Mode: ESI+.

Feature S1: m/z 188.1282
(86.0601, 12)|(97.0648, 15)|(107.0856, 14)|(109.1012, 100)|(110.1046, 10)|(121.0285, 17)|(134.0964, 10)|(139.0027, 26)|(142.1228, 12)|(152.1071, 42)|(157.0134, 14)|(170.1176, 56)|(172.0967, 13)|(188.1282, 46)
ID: Tentative composition C9H18NO3+. (p = 0.56). RT = 30 s.
Fragment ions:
- 188.1282 C9H18NO3+ precursor
- 172.0967 C8H14NO3+ loss of CH4
- 170.1176 C9H16NO2+ loss of H2O
- 152.1071 C9H14NO+ loss of 2 H2O
- 142.1228 C8H16NO+ loss of CH2O2
- 134.0964 C9H12N+ loss of 3 H2O
- 109.1012 C8H13+ loss of CH5NO3
- 107.0856 C8H11+ loss of CH7NO3
- 97.0648 C6H9O+ loss of C3H9NO2
- 86.0601 C4H8NO+ loss of C5H10O2

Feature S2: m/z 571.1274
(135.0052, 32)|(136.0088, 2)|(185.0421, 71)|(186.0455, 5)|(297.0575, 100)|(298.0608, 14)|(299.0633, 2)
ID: Ion formula C22H28NaO16+; adduct and structure open. (p = 0.98). RT = 32 s.
Fragment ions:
- 297.0575 C11H14NaO8+
- 185.0421 C6H10NaO5+
- 135.0052 C5H4NaO3+

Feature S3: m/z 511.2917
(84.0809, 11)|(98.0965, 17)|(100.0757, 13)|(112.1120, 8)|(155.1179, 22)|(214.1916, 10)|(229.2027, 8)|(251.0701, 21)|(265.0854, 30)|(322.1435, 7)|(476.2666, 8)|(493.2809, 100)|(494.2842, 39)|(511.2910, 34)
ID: C28H39N4O5+; most likely C28H38N4O5 as [M+H]+. No structure assigned. (p = 0.93). RT = 33 s.
Fragment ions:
- 511.2910 C28H39N4O5+ precursor
- 493.2809 C28H37N4O4+ loss of H2O
- 322.1435 C20H20NO3+ loss of C8H19N3O2
- 265.0854 C17H13O3+
- 251.0701 C16H11O3+
- 229.2027 C11H25N4O+
- 214.1916 C11H24N3O+
- 155.1179 C8H15N2O+
- 112.1120 C7H14N+
- 100.0757 C5H10NO+
- 98.0965 C6H12N+
- 84.0809 C5H10N+

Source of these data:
Species: Zea mays
Instrument: Q-Exactive
Preparation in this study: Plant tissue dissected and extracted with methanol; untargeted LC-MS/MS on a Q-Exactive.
Material: corn plant tissue
Treatment: untreated control
Extract: methanol
Dataset: Corn-Bacillus Interaction V
MassIVE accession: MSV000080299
